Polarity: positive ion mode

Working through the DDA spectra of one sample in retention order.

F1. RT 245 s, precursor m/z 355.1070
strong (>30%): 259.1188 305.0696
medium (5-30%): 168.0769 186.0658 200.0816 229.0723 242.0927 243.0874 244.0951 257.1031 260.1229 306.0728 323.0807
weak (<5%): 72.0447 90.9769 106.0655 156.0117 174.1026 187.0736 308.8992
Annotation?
Likely formula C14H18N4O5S ([M+H]+, ion C14H19N4O5S+). Confidence 0.97.
Annotated peaks: 156.0117 C6H6NO2S+ | 168.0769 C7H10N3O2+ | 174.1026 C10H12N3+ | 186.0658 C10H8N3O+ | 200.0816 C11H10N3O+ | 229.0723 C11H9N4O2+ | 242.0927 C13H12N3O2+ | 243.0874 C12H11N4O2+ | 244.0951 C12H12N4O2+• | 257.1031 C13H13N4O2+ (CH6O3S lost) | 259.1188 C13H15N4O2+ (CH4O3S lost) | 305.0696 C13H13N4O3S+ (CH6O2 lost) | 323.0807 C13H15N4O4S+ (CH4O lost)

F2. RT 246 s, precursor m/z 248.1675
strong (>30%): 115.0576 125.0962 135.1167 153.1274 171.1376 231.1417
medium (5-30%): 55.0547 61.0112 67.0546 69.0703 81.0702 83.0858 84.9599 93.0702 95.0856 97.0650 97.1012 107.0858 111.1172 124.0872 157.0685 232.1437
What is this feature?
The ion is C12H26NO2S+. Another ion of the same compound would help confirm this. Confidence 0.94.
Annotated peaks: 55.0547 C4H7+ | 61.0112 C2H5S+ | 67.0546 C5H7+ | 69.0703 C5H9+ | 81.0702 C6H9+ | 83.0858 C6H11+ | 93.0702 C7H9+ | 95.0856 C7H11+ | 97.0650 C6H9O+ | 97.1012 C7H13+ | 107.0858 C8H11+ | 111.1172 C8H15+ | 115.0576 C6H11S+ | 125.0962 C8H13O+ | 135.1167 C10H15+ | 153.1274 C10H17O+ (C2H9NOS lost) | 171.1376 C10H19O2+ (C2H7NS lost) | 231.1417 C12H23O2S+ (NH3 lost)

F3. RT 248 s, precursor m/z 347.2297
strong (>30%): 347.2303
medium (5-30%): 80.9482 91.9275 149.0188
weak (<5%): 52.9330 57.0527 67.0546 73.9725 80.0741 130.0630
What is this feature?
No confident match or formula.

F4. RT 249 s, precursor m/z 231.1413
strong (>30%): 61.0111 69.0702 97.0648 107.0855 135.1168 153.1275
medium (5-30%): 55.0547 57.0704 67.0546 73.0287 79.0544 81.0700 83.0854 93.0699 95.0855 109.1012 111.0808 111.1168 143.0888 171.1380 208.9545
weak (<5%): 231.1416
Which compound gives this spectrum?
The ion is C12H23O2S+. Confidence 0.99.
Annotated peaks: 55.0547 C4H7+ | 57.0704 C4H9+ | 61.0111 C2H5S+ | 67.0546 C5H7+ | 69.0702 C5H9+ | 73.0287 C3H5O2+ | 79.0544 C6H7+ | 81.0700 C6H9+ | 83.0854 C6H11+ | 93.0699 C7H9+ | 95.0855 C7H11+ | 97.0648 C6H9O+ | 107.0855 C8H11+ | 109.1012 C8H13+ | 111.0808 C7H11O+ | 111.1168 C8H15+ | 135.1168 C10H15+ (C2H8O2S lost) | 143.0888 C8H15S+ (C4H8O2 lost) | 153.1275 C10H17O+ (C2H6OS lost) | 171.1380 C10H19O2+ (C2H4S lost) | 231.1416 precursor

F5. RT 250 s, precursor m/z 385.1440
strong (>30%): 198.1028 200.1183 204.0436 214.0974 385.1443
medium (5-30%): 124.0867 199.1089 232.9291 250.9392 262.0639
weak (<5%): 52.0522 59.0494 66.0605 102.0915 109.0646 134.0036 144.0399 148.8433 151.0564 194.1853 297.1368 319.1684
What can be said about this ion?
Likely formula C18H20N6O2S ([M+H]+, ion C18H21N6O2S+). Class: Benzene and substituted derivatives. Confidence 0.98.
Possible structures for C18H20N6O2S [M+H]+ (probability): Cc1cc(C)nc(Nc2ccc(S(=O)(=O)Nc3nc(C)cc(C)n3)cc2)n1 (in silico) (23%) | none of these (77%)
Annotated peaks: 109.0646 C7H9O+ | 124.0867 C6H10N3+ | 200.1183 C12H14N3+ | 214.0974 C12H12N3O+ | 262.0639 C12H12N3O2S+ | 385.1443 precursor

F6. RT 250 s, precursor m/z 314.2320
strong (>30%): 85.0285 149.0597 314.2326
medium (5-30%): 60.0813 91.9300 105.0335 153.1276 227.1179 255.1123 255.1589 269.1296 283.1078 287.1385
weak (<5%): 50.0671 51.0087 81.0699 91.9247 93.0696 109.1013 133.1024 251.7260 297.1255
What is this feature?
CAR 10:1, C17H31NO4, [M+H]+; acylcarnitine by its class-specific fragments.
Annotated peaks: 60.0813 C3H10N+ | 81.0699 C6H9+ | 85.0285 C4H5O2+ | 105.0335 C7H5O+ | 149.0597 C9H9O2+ | 153.1276 C10H17O+ | 255.1589 C14H23O4+ (C3H9N lost) | 314.2326 precursor

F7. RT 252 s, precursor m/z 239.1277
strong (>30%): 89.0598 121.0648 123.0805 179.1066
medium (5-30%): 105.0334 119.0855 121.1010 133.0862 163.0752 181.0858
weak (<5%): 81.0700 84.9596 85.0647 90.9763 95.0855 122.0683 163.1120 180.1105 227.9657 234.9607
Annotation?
Likely formula C13H18O4 ([M+H]+, ion C13H19O4+). Confidence 0.96.
Annotated peaks: 89.0598 C4H9O2+ | 105.0334 C7H5O+ | 119.0855 C9H11+ | 121.0648 C8H9O+ | 121.1010 C9H13+ | 123.0805 C8H11O+ | 133.0862 C6H13O3+ | 163.0752 C10H11O2+ (C3H8O2 lost) | 179.1066 C11H15O2+ (C2H4O2 lost) | 181.0858 C10H13O3+ (C3H6O lost)

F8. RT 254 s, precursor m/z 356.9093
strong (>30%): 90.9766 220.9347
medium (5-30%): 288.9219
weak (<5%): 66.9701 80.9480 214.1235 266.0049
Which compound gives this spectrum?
No annotation.

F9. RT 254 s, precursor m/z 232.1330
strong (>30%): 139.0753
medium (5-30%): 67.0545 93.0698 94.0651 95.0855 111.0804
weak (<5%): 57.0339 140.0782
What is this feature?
Likely formula C14H17NO2 ([M+H]+, ion C14H18NO2+). Confidence 0.93.
Possible structures for C14H17NO2 [M+H]+ (probability): 6-ethyl-N-phenyl-3,4-dihydro-2H-pyran-5-carboxamide, CCC1=C(C(=O)Nc2ccccc2)CCCO1 (13%) | O=C(CC1CCCCC1=O)Nc1ccccc1 (in silico) (10%) | none of these (77%)
Annotated peaks: 67.0545 C5H7+ | 93.0698 C7H9+ | 94.0651 C6H8N+ | 95.0855 C7H11+ | 111.0804 C7H11O+ | 139.0753 C8H11O2+ (C6H7N lost)

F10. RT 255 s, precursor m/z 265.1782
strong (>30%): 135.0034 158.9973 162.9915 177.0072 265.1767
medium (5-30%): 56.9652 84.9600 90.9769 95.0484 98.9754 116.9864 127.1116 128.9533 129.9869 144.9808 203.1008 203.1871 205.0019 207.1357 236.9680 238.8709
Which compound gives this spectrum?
No confident match or formula.

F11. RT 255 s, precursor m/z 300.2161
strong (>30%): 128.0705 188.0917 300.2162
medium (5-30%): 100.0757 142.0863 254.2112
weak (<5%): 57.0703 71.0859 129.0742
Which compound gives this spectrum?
Likely formula C16H29NO4 ([M+H]+, ion C16H30NO4+). Class: Carboxylic acids and derivatives. Confidence 0.99.
Possible structures for C16H29NO4 [M+H]+ (probability): 4-(2-ethylhexoxy)-4-oxo-2-pyrrolidin-1-ylbutanoic acid, CCCCC(CC)COC(=O)CC(C(=O)O)N1CCCC1 (22%) | CCCCC(CC)COC(=O)CCN1CCCC1C(=O)O (in silico) (8%) | none of these (70%)
Annotated peaks: 57.0703 C4H9+ | 100.0757 C5H10NO+ | 128.0705 C6H10NO2+ | 142.0863 C7H12NO2+ | 188.0917 C8H14NO4+ | 254.2112 C15H28NO2+ (CH2O2 lost) | 300.2162 precursor

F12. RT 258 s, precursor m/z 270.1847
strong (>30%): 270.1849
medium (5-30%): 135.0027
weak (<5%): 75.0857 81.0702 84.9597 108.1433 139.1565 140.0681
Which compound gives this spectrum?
Not annotated.
